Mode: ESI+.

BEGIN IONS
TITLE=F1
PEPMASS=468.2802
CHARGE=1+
468.2803 100 C21H42NO10+ precursor
146.0811 30
190.1073 22 C8H16NO4+
145.0859 12 C7H13O3+
172.0967 11 C8H14NO3+
86.0606 10
87.0446 8 C4H7O2+
100.0761 8
117.0548 6 C5H9O3+
248.1490 4 C11H22NO5+
208.1179 3 C8H18NO5+
266.1596 2 C11H24NO6+
82.0657 2
114.0553 1
END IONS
Formula only (level 4): ion C21H42NO10+; adduct uncertain. RT 356 s.

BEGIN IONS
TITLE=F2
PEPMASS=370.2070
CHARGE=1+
131.0702 100 C6H11O3+
117.0547 55 C5H9O3+
89.0601 14 C4H9O2+
145.0858 13 C7H13O3+
175.0964 7 C8H15O4+
161.0807 6 C7H13O4+
87.0445 6 C4H7O2+
103.0756 6 C5H11O2+
353.2157 5
147.1013 5 C7H15O3+
133.0858 4 C6H13O3+
117.0911 4 C6H13O2+
101.0600 3
335.1476 2
END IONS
C15H32NO9+; most likely C15H28O9 as [M+NH4]+. No structure assigned. Likely class: Carboxylic acids and derivatives. RT 337 s.
Chance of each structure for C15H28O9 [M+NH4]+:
COC(=O)CCOCCOCCOCCOCCOCCC(=O)O: 0.17
CCOC(=O)COCCOCCOCCOCCOCC(=O)OC (in silico): 0.15
COC(=O)CCOCCOCCOCCOCCOCC(=O)OC: 0.08
other: 0.60

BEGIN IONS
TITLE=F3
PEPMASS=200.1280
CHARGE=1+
126.0914 100 C7H12NO+ (loss of C3H6O2)
200.1278 43 C10H18NO3+ precursor
83.0860 22 C6H11+
168.1017 2
END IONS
The ion is C10H18NO3+. RT 343 s.

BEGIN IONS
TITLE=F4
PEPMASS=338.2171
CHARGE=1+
131.0703 100 C6H11O3+
115.0756 25 C6H11O2+
103.0757 16 C5H11O2+
97.0652 6 C6H9O+
321.1279 4
303.1184 3
303.1548 3
210.0371 3
189.1108 3
101.0601 2
191.1266 2
124.0760 2
END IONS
C15H32NO7+; most likely C15H28O7 as [M+NH4]+. No structure assigned. RT 355 s.

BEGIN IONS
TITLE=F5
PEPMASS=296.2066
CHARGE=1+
145.0858 100 C7H13O3+
279.1802 13 C13H27O6+ (loss of NH3)
87.0445 10 C4H7O2+
131.0703 10 C6H11O3+
117.0912 7 C6H13O2+
163.0964 4
105.0549 3
END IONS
C13H30NO6+; most likely C13H26O6 as [M+NH4]+. No structure assigned. RT 357 s.

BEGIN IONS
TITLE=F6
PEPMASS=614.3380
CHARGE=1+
614.3380 100 C27H52NO14+ precursor
160.0968 91 C7H14NO3+
117.0549 22 C5H9O3+
146.0811 8 C6H12NO3+
542.3168 7 C24H48NO12+ (loss of C3H4O2)
306.1542 7 C13H24NO7+
408.2227 6 C18H34NO9+
350.1804 5 C15H28NO8+
204.1231 5 C9H18NO4+
186.1123 5 C9H16NO3+
86.0606 4 C4H8NO+
172.0967 4 C8H14NO3+
332.1711 3
364.1964 3
END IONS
Best ion formula, uncertain: C27H52NO14+. RT 360 s.

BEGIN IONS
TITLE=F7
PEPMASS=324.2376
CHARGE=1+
115.0756 100 C6H11O2+
97.0652 23 C6H9O+
117.0912 12 C6H13O2+
307.2112 10 C15H31O6+ (loss of NH3)
131.0703 9 C6H11O3+
117.0548 9 C5H9O3+
75.0447 4 C3H7O2+
173.1174 4
132.0736 4
133.0860 4
175.1328 3
289.1428 3
307.1537 3
87.0809 2
END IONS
C15H34NO6+; most likely C15H30O6 as [M+NH4]+. No structure assigned. RT 345 s.

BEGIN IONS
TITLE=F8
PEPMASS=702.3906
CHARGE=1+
702.3909 100 C31H60NO16+ precursor
146.0812 94 C6H12NO3+
101.0601 17 C5H9O2+
630.3696 8 C28H56NO14+ (loss of C3H4O2)
132.0657 7 C5H10NO3+
190.1073 7 C8H16NO4+
117.0549 6 C5H9O3+
172.0967 5 C8H14NO3+
103.0393 5 C4H7O3+
438.2328 4 C19H36NO10+
131.0703 4
348.2015 4
366.2132 3
158.0813 3
END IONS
C31H60NO16+; most likely C31H59NO16 as [M+H]+. No structure assigned. RT 350 s.

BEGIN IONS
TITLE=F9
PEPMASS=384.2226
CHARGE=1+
117.0548 100 C5H9O3+
131.0704 34 C6H11O3+
103.0394 21 C4H7O3+
127.0755 19 C7H11O2+
171.1017 10 C9H15O3+
157.0860 9 C8H13O3+
349.1638 8
99.0809 8 C6H11O+
81.0704 8 C6H9+
115.0756 7 C6H11O2+
349.1264 6
384.2217 6 C16H34NO9+ precursor
89.0602 5 C4H9O2+
331.1528 5
END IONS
C16H34NO9+; most likely C16H30O9 as [M+NH4]+. No structure assigned. RT 341 s.

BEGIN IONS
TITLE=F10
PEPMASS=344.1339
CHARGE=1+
149.0233 100 C8H5O3+
193.0496 45 C10H9O4+
117.0549 42 C5H9O3+
309.1691 4
309.1324 3
309.0961 3
291.1583 3
END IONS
C15H22NO8+; most likely C15H18O8 as [M+NH4]+. No structure assigned. Likely class: Benzene and substituted derivatives. RT 359 s.

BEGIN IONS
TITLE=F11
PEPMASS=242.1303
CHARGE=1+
168.0574 100 C9H11ClN+ (loss of C4H10O)
186.0679 19 C9H13ClNO+ (loss of C4H8)
242.1317 13 C13H21ClNO+ precursor
151.0308 3
225.1120 2
115.0544 2
END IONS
[M+H]+ of C13H20ClNO: threo-Dihydrobupropion, CC(NC(C)(C)C)C(O)c1cccc(Cl)c1. Likely class: Benzene and substituted derivatives. RT 356 s.
Chance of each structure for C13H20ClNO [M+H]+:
threo-Dihydrobupropion, CC(NC(C)(C)C)C(O)c1cccc(Cl)c1: 0.93
other: 0.07

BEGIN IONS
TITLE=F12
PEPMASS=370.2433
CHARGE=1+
131.0703 100 C6H11O3+
117.0548 41 C5H9O3+
89.0602 14 C4H9O2+
145.0859 12 C7H13O3+
175.0966 6 C8H15O4+
87.0446 6 C4H7O2+
103.0757 6 C5H11O2+
147.1015 5 C7H15O3+
161.0809 5 C7H13O4+
353.2155 5
117.0912 4 C6H13O2+
133.0859 3
101.0601 3
335.1477 2
END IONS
C16H36NO8+; most likely C16H32O8 as [M+NH4]+. No structure assigned. Likely class: Carboxylic acids and derivatives. RT 338 s.

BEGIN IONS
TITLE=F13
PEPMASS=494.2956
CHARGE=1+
476.2855 100 C23H42NO9+ (loss of H2O)
202.1073 18 C9H16NO4+
117.0548 18 C5H9O3+
228.1230 12 C11H18NO4+
200.0916 5 C9H14NO4+
94.0655 4 C6H8N+
115.0756 4 C6H11O2+
244.1175 4
494.2924 4 C23H44NO10+ precursor
97.0652 4
138.0913 3
186.1125 3
396.3261 3
226.1069 3
END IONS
C23H44NO10+; most likely C23H43NO10 as [M+H]+. No structure assigned. RT 352 s.

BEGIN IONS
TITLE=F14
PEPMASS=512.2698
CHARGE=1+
512.2688 100 C22H42NO12+ precursor
160.0968 77 C7H14NO3+
117.0549 24 C5H9O3+
306.1545 22 C13H24NO7+
350.1806 13 C15H28NO8+
146.0812 11 C6H12NO3+
172.0969 8 C8H14NO3+
332.1701 6 C15H26NO7+
87.0446 5 C4H7O2+
86.0606 5 C4H8NO+
190.1076 5 C8H16NO4+
186.1125 4 C9H16NO3+
494.2563 4
145.0859 4 C7H13O3+
END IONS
Precursor ion composition C22H42NO12+; no structure assigned. RT 350 s.

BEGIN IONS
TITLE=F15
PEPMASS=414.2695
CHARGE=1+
131.0703 100 C6H11O3+
117.0548 72 C5H9O3+
89.0602 14 C4H9O2+
133.0858 10 C6H13O3+
175.0964 8 C8H15O4+
145.0858 7 C7H13O3+
87.0445 6 C4H7O2+
103.0757 5 C5H11O2+
161.0808 5 C7H13O4+
147.1014 4
191.1274 2
397.2412 2
END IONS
C18H40NO9+; most likely C18H36O9 as [M+NH4]+. No structure assigned. RT 348 s.
Chance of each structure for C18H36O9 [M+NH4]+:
COC(=O)COCCOCCOCCOCCOCCOCCOC(C)C: 0.19
CCOCCOCCOCCOCCOCCOCCOCCC(=O)OC: 0.08
other: 0.73

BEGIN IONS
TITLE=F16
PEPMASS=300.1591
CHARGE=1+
211.0752 100 C14H11O2+ (loss of C4H11NO)
90.0918 98 C4H12NO+
133.0284 43 C8H5O2+
300.1583 12 C18H22NO3+ precursor
172.0448 12
193.0648 11
265.1422 9
146.0923 6
247.1327 5 C15H19O3+ (loss of C3H3N)
219.1379 5 C14H19O2+ (loss of C4H3NO)
283.1526 5
205.1222 4
91.0546 3
265.1064 3
END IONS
C18H22NO3+; most likely C18H21NO3 as [M+H]+. No structure assigned. Likely class: Benzene and substituted derivatives. RT 361 s.
Chance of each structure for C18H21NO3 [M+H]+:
2-[2-(dimethylamino)ethoxy]-2,2-diphenylacetic acid, CN(C)CCOC(C(=O)O)(c1ccccc1)c1ccccc1 (in silico): 0.07
2-[2-(dimethylamino)ethoxy-phenylmethyl]benzoic acid, CN(C)CCOC(c1ccccc1)c1ccccc1C(=O)O: 0.06
other: 0.87

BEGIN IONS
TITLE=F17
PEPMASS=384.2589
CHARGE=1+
117.0549 100 C5H9O3+
131.0704 53 C6H11O3+
117.0912 23 C6H13O2+
103.0394 16 C4H7O3+
145.0859 15 C7H13O3+
101.0601 9 C5H9O2+
175.1329 8 C9H19O3+
349.1697 8
175.0970 7 C8H15O4+
115.0756 6 C6H11O2+
161.0815 5 C7H13O4+
331.1586 5
303.1632 4
367.2388 4
END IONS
C17H38NO8+; most likely C17H34O8 as [M+NH4]+. No structure assigned. Likely class: Carboxylic acids and derivatives. RT 359 s.

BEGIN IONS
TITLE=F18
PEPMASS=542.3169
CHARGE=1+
542.3170 100 C24H48NO12+ precursor
160.0967 73 C7H14NO3+
117.0548 16 C5H9O3+
322.1858 10 C14H28NO7+
278.1596 8 C12H24NO6+
146.0811 7 C6H12NO3+
304.1753 5 C14H26NO6+
186.1125 4 C9H16NO3+
165.0883 4
204.1229 4 C9H18NO4+
132.1019 4 C6H14NO2+
86.0605 3 C4H8NO+
87.0446 3 C4H7O2+
195.0991 3
END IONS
Best ion formula, uncertain: C24H48NO12+. RT 335 s.

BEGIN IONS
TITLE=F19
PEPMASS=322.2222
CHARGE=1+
115.0756 100 C6H11O2+
97.0652 24 C6H9O+
87.0809 3
END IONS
C15H32NO6+; most likely C15H28O6 as [M+NH4]+. No structure assigned. RT 351 s.

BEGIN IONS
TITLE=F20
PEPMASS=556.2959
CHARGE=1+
556.2967 100 C24H46NO13+ precursor
146.0811 50 C6H12NO3+
160.0968 42 C7H14NO3+
292.1390 12 C12H22NO7+
117.0549 11 C5H9O3+
336.1651 7 C14H26NO8+
172.0967 5 C8H14NO3+
87.0447 5 C4H7O2+
394.2067 5 C17H32NO9+
350.1810 4 C15H28NO8+
86.0606 4 C4H8NO+
132.0656 4 C5H10NO3+
318.1550 4 C14H24NO7+
190.1074 3 C8H16NO4+
END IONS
Precursor ion composition C24H46NO13+; no structure assigned. RT 337 s.

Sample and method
Source given for the study: environmental samples
Acquired on: Q Exactive
Study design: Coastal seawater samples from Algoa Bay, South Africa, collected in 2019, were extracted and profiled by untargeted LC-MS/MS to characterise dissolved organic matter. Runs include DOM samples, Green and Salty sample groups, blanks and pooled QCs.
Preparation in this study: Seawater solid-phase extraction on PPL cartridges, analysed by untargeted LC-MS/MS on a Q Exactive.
Material: coastal sea water DOM
Extract: PPL solid-phase extraction
Project: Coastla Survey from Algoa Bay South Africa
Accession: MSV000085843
